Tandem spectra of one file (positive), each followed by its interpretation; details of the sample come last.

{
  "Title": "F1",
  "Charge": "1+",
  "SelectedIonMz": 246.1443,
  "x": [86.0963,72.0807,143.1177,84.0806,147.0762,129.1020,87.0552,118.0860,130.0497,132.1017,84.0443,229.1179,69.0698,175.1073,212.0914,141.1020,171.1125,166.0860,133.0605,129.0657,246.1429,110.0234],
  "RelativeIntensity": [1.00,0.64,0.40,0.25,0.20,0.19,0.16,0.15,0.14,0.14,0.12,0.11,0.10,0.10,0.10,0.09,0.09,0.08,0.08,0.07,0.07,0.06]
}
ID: Fragments: 143.1177 C7H15N2O+, 86.0963 C5H12N+, 84.0806 C5H10N+, 72.0807 C4H10N+. C10H20N3O4+; most likely C10H19N3O4 as [M+H]+. No structure assigned. Class: Carboxylic acids and derivatives. It comes off at 0.6 min.

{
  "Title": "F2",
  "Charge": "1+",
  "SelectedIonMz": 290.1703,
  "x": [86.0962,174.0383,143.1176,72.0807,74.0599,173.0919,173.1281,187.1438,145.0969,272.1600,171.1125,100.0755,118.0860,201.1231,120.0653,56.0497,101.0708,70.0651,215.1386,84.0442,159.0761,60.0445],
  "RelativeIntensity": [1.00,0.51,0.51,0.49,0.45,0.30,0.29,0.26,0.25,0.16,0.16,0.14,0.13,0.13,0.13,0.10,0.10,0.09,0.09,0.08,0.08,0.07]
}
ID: C12H24N3O5+; most likely C12H23N3O5 as [M+H]+. No structure assigned. It comes off at 0.6 min.
Possible structures for C12H23N3O5 [M+H]+ (probability): Gly-Thr-Ile, CCC(C)C(NC(=O)C(NC(=O)CN)C(C)O)C(=O)O, p=0.08; Ser-Ala-Ile, CCC(C)C(NC(=O)C(C)NC(=O)C(N)CO)C(=O)O, p=0.04; Gly-Ile-Thr, CCC(C)C(NC(=O)CN)C(=O)NC(C(=O)O)C(C)O, p=0.04; none of these, p=0.84

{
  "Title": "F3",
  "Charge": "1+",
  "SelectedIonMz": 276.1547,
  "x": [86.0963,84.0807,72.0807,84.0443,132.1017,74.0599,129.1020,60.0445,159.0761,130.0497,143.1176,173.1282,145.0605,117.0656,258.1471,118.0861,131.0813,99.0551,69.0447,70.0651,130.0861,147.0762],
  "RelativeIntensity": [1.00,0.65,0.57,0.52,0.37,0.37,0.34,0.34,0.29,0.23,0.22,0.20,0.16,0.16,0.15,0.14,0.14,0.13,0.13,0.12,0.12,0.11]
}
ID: Main product ions: 86.0963 C5H12N+, 84.0807 C5H10N+. C11H22N3O5+; most likely C11H21N3O5 as [M+H]+. No structure assigned. It comes off at 0.6 min.

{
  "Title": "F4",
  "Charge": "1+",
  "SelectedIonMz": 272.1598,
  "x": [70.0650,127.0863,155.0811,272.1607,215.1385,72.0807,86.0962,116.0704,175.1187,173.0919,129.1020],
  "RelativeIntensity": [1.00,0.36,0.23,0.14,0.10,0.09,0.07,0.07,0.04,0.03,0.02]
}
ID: Main product ions: 215.1385 C10H19N2O3+, 155.0811 C7H11N2O2+, 127.0863 C6H11N2O+, 86.0962 C5H12N+, 72.0807 C4H10N+, 70.0650 C4H8N+. Ion formula C12H22N3O4+; adduct and structure open. Class: Polypeptides. It comes off at 0.6 min.

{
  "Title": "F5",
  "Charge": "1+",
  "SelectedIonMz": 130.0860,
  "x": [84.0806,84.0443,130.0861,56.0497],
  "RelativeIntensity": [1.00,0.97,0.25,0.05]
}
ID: Ion formula C6H12NO2+; adduct and structure open. Class: Carboxylic acids and derivatives. It comes off at 0.6 min.

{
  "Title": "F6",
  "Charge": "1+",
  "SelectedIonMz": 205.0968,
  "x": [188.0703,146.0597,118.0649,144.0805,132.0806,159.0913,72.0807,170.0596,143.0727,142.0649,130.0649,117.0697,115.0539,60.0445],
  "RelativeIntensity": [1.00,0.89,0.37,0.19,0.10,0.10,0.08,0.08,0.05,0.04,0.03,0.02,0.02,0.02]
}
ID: Peaks explained: 188.0703 C11H10NO2+, 159.0913 C10H11N2+, 146.0597 C9H8NO+, 144.0805 C10H10N+, 132.0806 C9H10N+, 118.0649 C8H8N+. Tryptophan, C11H12N2O2, [M+H]+, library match (level 2). SMILES NC(Cc1c[nH]c2ccccc12)C(=O)O. Compound class: Organoheterocyclic compounds / Indoles and derivatives. It comes off at 0.6 min.

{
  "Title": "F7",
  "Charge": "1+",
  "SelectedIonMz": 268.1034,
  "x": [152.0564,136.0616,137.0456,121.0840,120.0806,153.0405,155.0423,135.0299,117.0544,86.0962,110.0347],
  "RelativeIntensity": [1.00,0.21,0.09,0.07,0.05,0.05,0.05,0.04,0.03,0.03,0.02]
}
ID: Fragment formulas: 152.0564 C5H6N5O+, 137.0456 C5H5N4O+, 136.0616 C5H6N5+, 120.0806 C8H10N+. C10H14N5O4+; most likely C10H13N5O4 as [M+H]+. No structure assigned. Class: Purine nucleosides. It comes off at 0.7 min.
Possible structures for C10H13N5O4 [M+H]+ (probability): 2'-Deoxyguanosine, N=c1nc(O)c2ncn(C3CC(O)C(CO)O3)c2[nH]1, p=0.21; O=c1[nH]c(NC2CC(O)C(CO)O2)nc2nc[nH]c12, p=0.04; none of these, p=0.75

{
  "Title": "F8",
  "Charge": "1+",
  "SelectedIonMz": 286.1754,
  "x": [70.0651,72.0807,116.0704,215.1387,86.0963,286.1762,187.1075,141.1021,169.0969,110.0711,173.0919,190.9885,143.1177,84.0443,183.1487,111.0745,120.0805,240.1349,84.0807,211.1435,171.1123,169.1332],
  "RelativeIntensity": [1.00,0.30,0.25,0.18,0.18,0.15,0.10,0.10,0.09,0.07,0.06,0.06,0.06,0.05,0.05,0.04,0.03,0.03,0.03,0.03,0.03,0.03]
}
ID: C13H24N3O4+; most likely C13H23N3O4 as [M+H]+. No structure assigned. Class: Carboxylic acids and derivatives. It comes off at 0.7 min.
Possible structures for C13H23N3O4 [M+H]+ (probability): Ala-Val-Pro, CC(N)C(=O)NC(C(=O)N1CCCC1C(=O)O)C(C)C, p=0.30; none of these, p=0.70

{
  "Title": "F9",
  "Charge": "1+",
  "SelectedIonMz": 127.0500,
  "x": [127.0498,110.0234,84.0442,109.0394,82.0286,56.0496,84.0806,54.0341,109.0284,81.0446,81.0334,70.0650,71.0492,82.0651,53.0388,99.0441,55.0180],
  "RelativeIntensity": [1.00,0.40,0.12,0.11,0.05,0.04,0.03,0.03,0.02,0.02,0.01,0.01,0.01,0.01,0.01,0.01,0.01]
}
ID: The precursor loses H3N (ammonia) to 110.0234, H2O (water) to 109.0394. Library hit: Thymine; C5H6N2O2; [M+H]+; Cc1cnc(O)nc1O. Compound class: Diazines. It comes off at 0.7 min.

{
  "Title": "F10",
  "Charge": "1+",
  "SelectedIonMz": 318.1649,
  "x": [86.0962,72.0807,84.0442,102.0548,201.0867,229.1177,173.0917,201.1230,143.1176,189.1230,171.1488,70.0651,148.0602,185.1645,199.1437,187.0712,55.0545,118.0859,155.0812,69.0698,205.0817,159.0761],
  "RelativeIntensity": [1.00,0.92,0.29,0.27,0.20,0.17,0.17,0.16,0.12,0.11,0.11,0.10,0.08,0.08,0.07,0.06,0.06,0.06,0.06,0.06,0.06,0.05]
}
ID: C13H24N3O6+; most likely C13H23N3O6 as [M+H]+. No structure assigned. It comes off at 0.7 min.
Possible structures for C13H23N3O6 [M+H]+ (probability): Ala-Val-Glu, CC(N)C(=O)NC(C(=O)NC(CCC(=O)O)C(=O)O)C(C)C, p=0.09; Val-Ala-Glu, CC(NC(=O)C(N)C(C)C)C(=O)NC(CCC(=O)O)C(=O)O, p=0.07; Gly-Ile-Glu, CCC(C)C(NC(=O)CN)C(=O)NC(CCC(=O)O)C(=O)O, p=0.03; none of these, p=0.81

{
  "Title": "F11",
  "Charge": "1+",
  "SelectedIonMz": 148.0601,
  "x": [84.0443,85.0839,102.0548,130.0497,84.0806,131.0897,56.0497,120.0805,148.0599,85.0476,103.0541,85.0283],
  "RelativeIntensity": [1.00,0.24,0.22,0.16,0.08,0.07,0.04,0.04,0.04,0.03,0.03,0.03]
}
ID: Fragments: 130.0497 C5H8NO3+, 102.0548 C4H8NO2+, 85.0283 C4H5O2+, 84.0443 C4H6NO+, 56.0497 C3H6N+. Tentative: glutamic acid (C5H9NO4, [M+H]+), NC(CCC(=O)O)C(=O)O, or a close isomer. Belongs to Organic acids and derivatives / Carboxylic acids and derivatives. It comes off at 0.7 min.

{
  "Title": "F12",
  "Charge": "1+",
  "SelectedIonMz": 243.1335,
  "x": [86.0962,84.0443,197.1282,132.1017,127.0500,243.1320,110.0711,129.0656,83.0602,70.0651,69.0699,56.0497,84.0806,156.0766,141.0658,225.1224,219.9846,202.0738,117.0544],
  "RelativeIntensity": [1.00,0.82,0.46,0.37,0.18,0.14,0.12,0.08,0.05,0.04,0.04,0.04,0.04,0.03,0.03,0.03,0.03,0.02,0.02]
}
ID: Fragments: 86.0962 C5H12N+, 84.0443 C4H6NO+. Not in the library, but it fragments like Pyroglutamylvaline (CC(C)C(NC(=O)C1CCC(=O)N1)C(=O)O) offset by +14.0157 = +CH2. That gives C11H18N2O4 ([M+H]+). The link is tentative. It comes off at 0.8 min.

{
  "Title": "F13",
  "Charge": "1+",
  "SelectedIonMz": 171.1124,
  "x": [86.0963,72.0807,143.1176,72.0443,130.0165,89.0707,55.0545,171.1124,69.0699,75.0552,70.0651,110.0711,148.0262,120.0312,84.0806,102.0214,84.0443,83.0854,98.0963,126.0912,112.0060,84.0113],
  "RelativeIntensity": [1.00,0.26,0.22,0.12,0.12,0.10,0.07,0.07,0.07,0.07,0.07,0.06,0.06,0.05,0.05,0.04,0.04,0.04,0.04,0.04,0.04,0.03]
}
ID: Ion formula C8H15N2O2+; adduct and structure open. It comes off at 0.8 min.

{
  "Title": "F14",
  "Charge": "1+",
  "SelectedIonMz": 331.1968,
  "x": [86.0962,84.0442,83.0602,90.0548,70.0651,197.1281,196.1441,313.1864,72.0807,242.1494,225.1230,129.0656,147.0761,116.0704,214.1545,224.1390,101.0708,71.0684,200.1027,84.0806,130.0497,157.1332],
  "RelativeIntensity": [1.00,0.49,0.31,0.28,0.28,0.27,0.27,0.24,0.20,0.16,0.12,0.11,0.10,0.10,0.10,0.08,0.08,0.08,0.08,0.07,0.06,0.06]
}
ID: C14H27N4O5+; most likely C14H26N4O5 as [M+H]+. No structure assigned. It comes off at 0.8 min.
Possible structures for C14H26N4O5 [M+H]+ (probability): Gln-Leu-Ala, CC(C)CC(NC(=O)C(N)CCC(N)=O)C(=O)NC(C)C(=O)O, p=0.16; Gln-Ile-Ala, CCC(C)C(NC(=O)C(N)CCC(N)=O)C(=O)NC(C)C(=O)O, p=0.06; none of these, p=0.78

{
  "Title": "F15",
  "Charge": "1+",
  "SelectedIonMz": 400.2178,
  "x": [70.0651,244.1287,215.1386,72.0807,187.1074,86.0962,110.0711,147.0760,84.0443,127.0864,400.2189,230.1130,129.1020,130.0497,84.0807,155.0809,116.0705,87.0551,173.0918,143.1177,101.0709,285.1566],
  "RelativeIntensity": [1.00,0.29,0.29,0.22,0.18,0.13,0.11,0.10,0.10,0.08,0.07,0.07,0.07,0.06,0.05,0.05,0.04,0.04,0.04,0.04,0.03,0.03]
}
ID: Fragment formulas: 244.1287 C10H18N3O4+, 70.0651 C4H8N+. C17H30N5O6+; most likely C17H29N5O6 as [M+H]+. No structure assigned. It comes off at 0.8 min.

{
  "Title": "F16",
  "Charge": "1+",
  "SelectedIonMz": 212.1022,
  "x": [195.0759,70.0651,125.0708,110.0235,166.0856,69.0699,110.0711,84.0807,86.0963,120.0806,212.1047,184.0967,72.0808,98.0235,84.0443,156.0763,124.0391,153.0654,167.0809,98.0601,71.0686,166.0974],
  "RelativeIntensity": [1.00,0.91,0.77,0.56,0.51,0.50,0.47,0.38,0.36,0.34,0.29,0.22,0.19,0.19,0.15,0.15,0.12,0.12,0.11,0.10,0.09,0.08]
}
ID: Fragments: 195.0759 C9H11N2O3+, 125.0708 C6H9N2O+, 70.0651 C4H8N+. Ion formula C9H14N3O3+; adduct and structure open. It comes off at 0.8 min.

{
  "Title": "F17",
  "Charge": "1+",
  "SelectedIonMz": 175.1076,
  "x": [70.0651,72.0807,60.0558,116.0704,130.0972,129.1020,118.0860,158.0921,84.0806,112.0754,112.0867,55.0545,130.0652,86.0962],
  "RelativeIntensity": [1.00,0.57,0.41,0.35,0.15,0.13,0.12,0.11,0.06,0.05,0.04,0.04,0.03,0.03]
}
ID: Fragment formulas: 129.1020 C6H13N2O+, 116.0704 C5H10NO2+, 72.0807 C4H10N+, 70.0651 C4H8N+. C7H15N2O3+; most likely C7H14N2O3 as [M+H]+. No structure assigned. Class: Carboxylic acids and derivatives. It comes off at 0.8 min.
Possible structures for C7H14N2O3 [M+H]+ (probability): Gly-Val, CC(C)C(NC(=O)CN)C(=O)O, p=0.50; none of these, p=0.50

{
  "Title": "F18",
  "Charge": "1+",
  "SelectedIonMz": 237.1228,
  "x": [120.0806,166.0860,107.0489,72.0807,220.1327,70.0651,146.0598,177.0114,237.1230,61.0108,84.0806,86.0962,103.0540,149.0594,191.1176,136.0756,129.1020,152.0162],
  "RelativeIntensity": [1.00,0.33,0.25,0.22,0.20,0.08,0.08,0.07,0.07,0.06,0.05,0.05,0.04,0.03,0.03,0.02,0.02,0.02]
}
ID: C12H17N2O3+; most likely C12H16N2O3 as [M+H]+. No structure assigned. It comes off at 0.9 min.

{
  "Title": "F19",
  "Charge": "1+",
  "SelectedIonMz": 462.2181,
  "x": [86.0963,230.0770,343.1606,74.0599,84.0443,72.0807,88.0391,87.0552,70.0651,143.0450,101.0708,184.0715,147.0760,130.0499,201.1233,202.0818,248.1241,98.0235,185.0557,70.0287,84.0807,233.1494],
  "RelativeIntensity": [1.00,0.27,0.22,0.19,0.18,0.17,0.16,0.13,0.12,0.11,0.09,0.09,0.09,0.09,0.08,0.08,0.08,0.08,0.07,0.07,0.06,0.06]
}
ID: C18H32N5O9+; most likely C18H31N5O9 as [M+H]+. No structure assigned. Class: Polypeptides. It comes off at 0.9 min.
Possible structures for C18H31N5O9 [M+H]+ (probability): CCC(C)C(NC(=O)C(CC(=O)O)NC(=O)C(N)CC(N)=O)C(=O)NC(C(=O)O)C(C)O (in silico), p=0.11; none of these, p=0.89

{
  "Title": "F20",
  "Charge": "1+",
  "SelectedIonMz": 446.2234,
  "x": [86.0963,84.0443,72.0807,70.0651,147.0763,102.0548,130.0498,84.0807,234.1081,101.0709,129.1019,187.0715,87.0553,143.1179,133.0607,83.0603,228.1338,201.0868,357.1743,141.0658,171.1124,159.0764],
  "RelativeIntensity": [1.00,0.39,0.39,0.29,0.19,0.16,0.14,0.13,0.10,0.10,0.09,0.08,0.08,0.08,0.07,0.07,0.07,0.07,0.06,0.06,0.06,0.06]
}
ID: C18H32N5O8+; most likely C18H31N5O8 as [M+H]+. No structure assigned. It comes off at 0.9 min.

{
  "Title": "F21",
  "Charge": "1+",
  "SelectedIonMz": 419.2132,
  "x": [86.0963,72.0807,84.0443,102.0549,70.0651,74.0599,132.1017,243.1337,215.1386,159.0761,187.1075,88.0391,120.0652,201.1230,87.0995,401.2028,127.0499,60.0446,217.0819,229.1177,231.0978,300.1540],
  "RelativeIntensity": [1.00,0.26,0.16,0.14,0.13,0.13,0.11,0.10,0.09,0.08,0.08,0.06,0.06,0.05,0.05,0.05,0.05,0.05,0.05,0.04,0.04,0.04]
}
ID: C17H31N4O8+; most likely C17H30N4O8 as [M+H]+. No structure assigned. It comes off at 0.9 min.

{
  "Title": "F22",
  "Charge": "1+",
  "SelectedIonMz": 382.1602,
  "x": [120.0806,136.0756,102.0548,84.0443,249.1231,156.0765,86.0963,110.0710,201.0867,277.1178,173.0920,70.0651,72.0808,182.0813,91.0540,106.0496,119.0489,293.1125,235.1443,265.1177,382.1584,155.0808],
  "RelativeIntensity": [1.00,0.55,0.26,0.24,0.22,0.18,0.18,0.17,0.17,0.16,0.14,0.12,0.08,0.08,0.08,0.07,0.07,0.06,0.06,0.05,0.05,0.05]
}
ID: Fragment formulas: 136.0756 C8H10NO+, 120.0806 C8H10N+, 102.0548 C4H8NO2+. C17H24N3O7+; most likely C17H23N3O7 as [M+H]+. No structure assigned. It comes off at 0.9 min.
Possible structures for C17H23N3O7 [M+H]+ (probability): Phe-Glu-Ser, NC(Cc1ccccc1)C(=O)NC(CCC(=O)O)C(=O)NC(CO)C(=O)O, p=0.24; Glu-Phe-Ser, NC(CCC(=O)O)C(=O)NC(Cc1ccccc1)C(=O)NC(CO)C(=O)O, p=0.10; none of these, p=0.66

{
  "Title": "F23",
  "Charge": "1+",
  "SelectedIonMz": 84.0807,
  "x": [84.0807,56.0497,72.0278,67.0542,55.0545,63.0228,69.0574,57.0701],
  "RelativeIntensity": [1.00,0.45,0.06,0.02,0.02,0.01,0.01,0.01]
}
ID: Ion formula C5H10N+; adduct and structure open. It comes off at 0.9 min.

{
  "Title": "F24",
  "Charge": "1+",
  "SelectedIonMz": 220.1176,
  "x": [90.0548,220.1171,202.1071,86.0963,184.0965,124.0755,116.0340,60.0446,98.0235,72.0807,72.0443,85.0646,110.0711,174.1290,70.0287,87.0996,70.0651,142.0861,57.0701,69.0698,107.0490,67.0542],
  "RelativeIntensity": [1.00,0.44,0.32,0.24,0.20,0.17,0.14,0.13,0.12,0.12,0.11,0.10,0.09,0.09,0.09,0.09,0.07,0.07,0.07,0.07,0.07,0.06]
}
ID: [M+H]+ of C9H17NO5. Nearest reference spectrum pantothenic acid, O=C(O)CCNC(=O)C(O)C(C)(C)CO; the fit is partial, so an isomer is as likely. Compound class: Organooxygen compounds. It comes off at 0.9 min.

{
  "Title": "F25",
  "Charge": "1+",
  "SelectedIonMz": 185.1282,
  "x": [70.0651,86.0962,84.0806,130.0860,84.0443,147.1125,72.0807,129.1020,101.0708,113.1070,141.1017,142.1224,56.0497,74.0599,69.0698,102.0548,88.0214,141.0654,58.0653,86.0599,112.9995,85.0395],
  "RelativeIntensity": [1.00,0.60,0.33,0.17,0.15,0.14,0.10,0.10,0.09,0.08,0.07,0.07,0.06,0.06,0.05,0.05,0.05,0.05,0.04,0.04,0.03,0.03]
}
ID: Ion formula C9H17N2O2+; adduct and structure open. It comes off at 0.9 min.

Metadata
Species: Mus musculus
Instrument: Q Exactive
Material: small intestine contents
Treatment: uninfected control
Method: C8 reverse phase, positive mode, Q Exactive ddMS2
Time: 89 days post infection
Data set: Mice GIMap Small-Intestine Positive
